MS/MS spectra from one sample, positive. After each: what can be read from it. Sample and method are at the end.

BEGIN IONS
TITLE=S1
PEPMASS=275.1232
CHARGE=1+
70.065 32 C4H8N+
84.081 11 C5H10N+ (C6H9NO6 lost)
86.097 7 C5H12N+ (C6H7NO6 lost)
98.060 8 C5H8NO+ (C6H11NO5 lost)
112.076 45 C6H10NO+ (C5H9NO5 lost)
126.055 18 C6H8NO2+ (C5H11NO4 lost)
138.055 100 C7H8NO2+ (C4H11NO4 lost)
144.066 21 C6H10NO3+ (C5H9NO3 lost)
163.039 14 C9H7O3+ (C2H12N2O3 lost)
168.066 18 C8H10NO3+ (C3H9NO3 lost)
181.049 9 C9H9O4+ (C2H10N2O2 lost)
186.076 12 C8H12NO4+ (C3H7NO2 lost)
211.060 10 C10H11O5+ (CH8N2O lost)
229.070 10 C10H13O6+ (CH6N2 lost)
END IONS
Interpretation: Likely formula C11H18N2O6 ([M+H]+, ion C11H19N2O6+). Class: Carboxylic acids and derivatives. Observed at 0.5 min.
Structure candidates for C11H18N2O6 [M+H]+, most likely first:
  CC(=O)NCCCC(NC(=O)CCC(=O)O)C(=O)O (in silico) (0.11)
  CC(=O)NC(CCCNC(=O)CCC(=O)O)C(=O)O (in silico) (0.06)
  something else (0.83)

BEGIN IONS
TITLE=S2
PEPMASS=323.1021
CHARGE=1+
60.056 3
70.065 8 C4H8N+
72.081 9
84.081 10
86.097 9
114.066 3
116.071 5
120.081 7 C8H10N+
130.086 3
130.123 12
152.070 3
162.055 100 C9H8NO2+ (C9H7NO2 lost)
163.059 11
166.086 6
END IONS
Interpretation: The ion is C18H15N2O4+. Observed at 2.0 min.

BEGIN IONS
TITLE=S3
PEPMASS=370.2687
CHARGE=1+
70.065 41 C4H8N+
72.081 46 C4H10N+
84.081 37 C5H10N+
114.066 20 C4H8N3O+
116.071 43 C5H10NO2+
137.046 24
162.055 14 C9H8NO2+
192.065 21 C10H10NO3+ (C9H26N2O lost)
227.103 46 C10H15N2O4+ (C9H21N lost)
282.169 100 C15H24NO4+ (C4H12N2 lost)
283.173 17
299.195 16 C15H27N2O4+ (C4H9N lost)
353.243 35 C19H33N2O4+ (NH3 lost)
370.271 64 C19H36N3O4+ (precursor)
END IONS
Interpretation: Likely formula C19H35N3O4 ([M+H]+, ion C19H36N3O4+). Observed at 0.7 min.

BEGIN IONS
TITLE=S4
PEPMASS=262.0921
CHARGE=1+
72.081 40 C4H10N+ (C6H6O7 lost)
81.034 68 C5H5O+ (C5H11NO6 lost)
84.044 39 C4H6NO+ (C6H10O6 lost)
84.081 100 C5H10N+ (C5H6O7 lost)
97.028 28 C5H5O2+ (C5H11NO5 lost)
128.071 52 C6H10NO2+ (C4H6O5 lost)
130.086 45 C6H12NO2+ (C4H4O5 lost)
145.073 36
170.092 28
180.065 38 C9H10NO3+ (CH6O4 lost)
199.107 28
226.071 29 C10H12NO5+ (2 H2O lost)
244.118 34
245.113 28
END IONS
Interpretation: Best ion formula, uncertain: C10H16NO7+. Class: Carboxylic acids and derivatives. Observed at 0.3 min.

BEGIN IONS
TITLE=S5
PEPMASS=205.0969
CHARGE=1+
84.081 11 C5H10N+ (C6H3NO2 lost)
108.044 26 C6H6NO+ (C5H7NO lost)
126.055 9 C6H8NO2+ (C5H5N lost)
129.055 11
138.055 8 C7H8NO2+ (C4H5N lost)
144.081 9 C10H10N+ (CH3NO2 lost)
146.060 70 C9H8NO+ (C2H5NO lost)
159.092 11 C10H11N2+ (CH2O2 lost)
176.071 71 C10H10NO2+ (CH3N lost)
177.074 12
178.050 16
188.071 100 C11H10NO2+ (NH3 lost)
189.074 15
205.098 10 C11H13N2O2+ (precursor)
END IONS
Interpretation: The ion is C11H13N2O2+. Observed at 1.1 min.

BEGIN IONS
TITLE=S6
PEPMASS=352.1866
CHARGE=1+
60.045 38 C2H6NO+
70.065 78 C4H8N+
72.081 68 C4H10N+
84.044 24 C4H6NO+
84.081 100 C5H10N+
86.097 83 C5H12N+
116.071 37 C5H10NO2+
120.081 100 C8H10N+
130.050 23 C5H8NO3+
130.086 25 C6H12NO2+
136.076 65 C8H10NO+
143.118 49 C7H15N2O+
162.055 25 C9H8NO2+ (C8H18N2O3 lost)
352.188 38 C17H26N3O5+ (precursor)
END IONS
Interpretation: Likely formula C17H25N3O5 ([M+H]+, ion C17H26N3O5+). Observed at 1.2 min.
Structure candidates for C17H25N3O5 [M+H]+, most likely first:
  Gly-Leu-Tyr, CC(C)CC(NC(=O)CN)C(=O)NC(Cc1ccc(O)cc1)C(=O)O (0.14)
  Gly-Ile-Tyr, CCC(C)C(NC(=O)CN)C(=O)NC(Cc1ccc(O)cc1)C(=O)O (0.05)
  something else (0.81)

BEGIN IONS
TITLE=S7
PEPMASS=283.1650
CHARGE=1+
70.065 23 C4H8N+
72.081 7 C4H10N+
84.044 7 C4H6NO+ (C10H17NO3 lost)
84.081 22 C5H10N+ (C9H13NO4 lost)
86.097 13 C5H12N+ (C9H11NO4 lost)
87.044 7 C4H7O2+ (C10H16N2O2 lost)
114.066 17
120.081 8 C8H10N+ (C6H13NO4 lost)
166.050 26 C8H8NO3+ (C6H15NO lost)
168.113 18
183.113 8 C9H15N2O2+ (C5H8O2 lost)
197.128 7 C10H17N2O2+ (C4H6O2 lost)
266.102 10
283.164 100 C14H23N2O4+ (precursor)
END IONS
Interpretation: The ion is C14H23N2O4+. This ion alone may not settle the call. Observed at 1.1 min.

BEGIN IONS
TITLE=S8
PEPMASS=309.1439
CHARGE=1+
70.065 95 C4H8N+
71.049 19 C4H7O+
72.081 50 C4H10N+
84.045 19 C4H6NO+
84.081 100 C5H10N+
86.097 60 C5H12N+
110.060 25 C6H8NO+ (C9H13NO4 lost)
116.071 52 C5H10NO2+ (C10H11NO3 lost)
120.081 61 C8H10N+ (C7H11NO5 lost)
130.086 26 C6H12NO2+ (C9H9NO3 lost)
164.107 19 C10H14NO+ (C5H7NO4 lost)
192.101 34 C11H14NO2+ (C4H7NO3 lost)
291.133 25 C15H19N2O4+ (H2O lost)
309.143 52 C15H21N2O5+ (precursor)
END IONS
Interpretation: Best ion formula, uncertain: C15H21N2O5+. This ion alone may not settle the call. Observed at 1.2 min.

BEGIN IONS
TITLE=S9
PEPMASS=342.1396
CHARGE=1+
84.081 20 C5H10N+
110.071 19
122.924 23
130.086 13 C6H12NO2+
156.077 14
162.076 53 C6H12NO4+ (C6H12O6 lost)
169.049 13 C8H9O4+ (C4H15NO6 lost)
196.880 23
198.076 16 C9H12NO4+ (C3H12O6 lost)
288.107 12 C12H18NO7+ (3 H2O lost)
306.118 26 C12H20NO8+ (2 H2O lost)
324.128 100 C12H22NO9+ (H2O lost)
325.132 17
342.139 51 C12H24NO10+ (precursor)
END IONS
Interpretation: Likely formula C12H23NO10 ([M+H]+, ion C12H24NO10+). Observed at 0.2 min.

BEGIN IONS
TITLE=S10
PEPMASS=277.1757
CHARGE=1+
70.065 14 C4H8N+
72.081 27 C4H10N+
84.081 28 C5H10N+ (C7H15NO5 lost)
86.096 13 C5H12N+ (C7H13NO5 lost)
100.076 63 C5H10NO+ (C7H15NO4 lost)
118.086 100 C5H12NO2+ (C7H13NO3 lost)
130.086 11 C6H12NO2+ (C6H13NO3 lost)
136.076 6 C8H10NO+ (C4H15NO4 lost)
168.102 9 C9H14NO2+ (C3H11NO3 lost)
186.112 12 C9H16NO3+ (C3H9NO2 lost)
214.107 30 C10H16NO4+ (C2H9NO lost)
259.114 6
259.166 6 C12H23N2O4+ (H2O lost)
277.177 28 C12H25N2O5+ (precursor)
END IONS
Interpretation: Likely formula C12H24N2O5 ([M+H]+, ion C12H25N2O5+). Class: Carboxylic acids and derivatives. Observed at 0.9 min.

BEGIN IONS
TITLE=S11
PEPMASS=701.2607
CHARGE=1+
96.044 3
98.060 3
126.055 10 C6H8NO2+
138.055 100 C7H8NO2+
139.058 7
168.066 55 C8H10NO3+
169.069 5
186.076 2
204.087 3
318.118 20 C13H20NO8+
END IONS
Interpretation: The ion is C27H45N2O19+. Class: Organooxygen compounds. Observed at 1.3 min.

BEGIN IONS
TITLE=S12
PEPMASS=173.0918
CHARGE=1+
70.065 37 C4H8N+ (C3H5NO3 lost)
72.081 9 C4H10N+ (C3H3NO3 lost)
84.044 16 C4H6NO+ (C3H7NO2 lost)
84.081 14 C5H10N+ (C2H3NO3 lost)
110.096 12
114.055 29 C5H8NO2+ (C2H5NO lost)
116.071 100 C5H10NO2+ (C2H3NO lost)
127.086 9 C6H11N2O+ (CH2O2 lost)
128.070 54 C6H10NO2+ (CH3NO lost)
128.107 62
130.050 11 C5H8NO3+ (C2H5N lost)
156.065 22 C7H10NO3+ (NH3 lost)
156.102 11
173.092 22 C7H13N2O3+ (precursor)
END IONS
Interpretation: The ion is C7H13N2O3+. Class: Carboxylic acids and derivatives. Observed at 0.4 min.

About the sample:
Organism or sample type: Mus musculus
MS platform: Q Exactive
Study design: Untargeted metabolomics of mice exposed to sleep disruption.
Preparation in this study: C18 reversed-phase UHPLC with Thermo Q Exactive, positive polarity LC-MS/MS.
Treatment: sleep disruption (group not specified)
Method: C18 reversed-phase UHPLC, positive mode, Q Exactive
Strain: C57BL/6N
Study: ONR MouseStudy
Keywords: Sleep disruption
